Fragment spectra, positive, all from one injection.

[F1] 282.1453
>30%: 107.0492 [C7H7O+]	159.0766 [C6H11N2O3+]
10-30%: 113.0709 [C5H9N2O+]	115.0866 [C5H11N2O+]	150.0775	176.1031 [C6H14N3O3+]
<10%: 114.0548 [C5H8NO2+]	116.0705 [C5H10NO2+]	124.0757 [C7H10NO+]	133.0973	136.0617	282.1459 [precursor]
Annotation: C13H20N3O4+; most likely C13H19N3O4 as [M+H]+. No structure assigned. Likely class: Carboxylic acids and derivatives. Observed at 0.5 min.
Structure candidates for C13H19N3O4 [M+H]+, most likely first: 0.08 NC(=O)NCCCC(NCc1ccccc1O)C(=O)O | 0.06 NC(=O)NCCCC(NCc1ccc(O)cc1)C(=O)O (in silico) | 0.86 not listed

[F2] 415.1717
>30%: 107.0492 [C7H7O+]	130.0499 [C5H8NO3+]	208.0606 [C10H10NO4+]	331.1292 [C17H19N2O5+]	379.1499 [C18H23N2O7+]
10-30%: 81.0338 [C5H5O+]	86.0601 [C4H8NO+]	97.0287 [C5H5O2+]	111.0440 [C6H7O2+]	194.0812 [C10H12NO3+]	225.0873 [C10H13N2O4+]	238.0717 [C11H12NO5+]	256.0818 [C11H14NO6+]
<10%: 84.0444 [C4H6NO+]	96.0445	122.0601	142.0506	144.0661	157.0619	162.0559	164.0710	176.0716	180.0657	192.0648	193.0974 [C10H13N2O2+]	199.8563	209.0941	212.0905	226.0726	236.0919	237.0887	253.1183 [C12H17N2O4+]	273.1092 [C11H17N2O6+]	291.1178	361.1375	397.1621 [C18H25N2O8+]
Annotation: C18H27N2O9+; most likely C18H26N2O9 as [M+H]+. No structure assigned. Likely class: Carboxylic acids and derivatives. Observed at 0.5 min.

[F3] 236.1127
>30%: 159.0653 [C7H11O4+]
10-30%: 107.0491 [C7H7O+]	130.0500	130.0862
<10%: 77.1123	97.8880	117.0549	121.0307	193.9297	218.1022
Annotation: Ion formula C9H18NO6+; adduct and structure open. Observed at 0.5 min.

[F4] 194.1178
>30%: 91.0543 [C7H7+]	135.0440 [C8H7O2+]	194.1176 [precursor]
<10%: 102.0550 [C4H8NO2+]	107.0494 [C7H7O+]	170.9140	188.9248
Annotation: Ion formula C11H16NO2+; adduct and structure open. Observed at 0.6 min.
Structure candidates for C11H16NO2 [M]+, most likely first: 0.06 benzyl-(carboxymethyl)-dimethylazanium, C[N+](C)(CC(=O)O)Cc1ccccc1 | 0.04 (4-carboxyphenyl)methyl-trimethylazanium, C[N+](C)(C)Cc1ccc(C(=O)O)cc1 | 0.90 not listed

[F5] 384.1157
>30%: 252.0728 [C9H10N5O4+ (piece *n1cnc2c(NC(CC(=O)O)C(=O)O)ncnc21)]
10-30%: 162.0773 [C7H8N5+]	384.1155 [precursor]
<10%: 136.0616 [C5H6N5+ protonated adenine]	188.0566 [C8H6N5O+]	192.0512	206.0676 [C8H8N5O2+]	234.0619
Annotation: [M+H]+, C14H17N5O8, O1C(CO)C(O)C(O)C1n1cnc2c(NC(CC(=O)O)C(=O)O)ncnc21, S-N6-succinyladenosine [level 2]. (Purine nucleosides). Observed at 0.6 min.

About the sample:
Species: Cucumis melo and Bacillus subtilis
MS platform: Q Exactive
Study design: Melon (Cucumis melo) seeds were inoculated with Bacillus and Pseudomonas strains and the roots sampled after 5 days to study promotion of seed germination. Wild-type, biosynthetic and biofilm mutant strains and a triple mutant were compared with uninoculated controls along root positions.
Preparation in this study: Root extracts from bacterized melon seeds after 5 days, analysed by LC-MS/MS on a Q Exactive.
Time: 5 days
Material: seed root
Setting: root position: extremo
Dataset: Bacterized roots 3
Tags: bacterial interactions
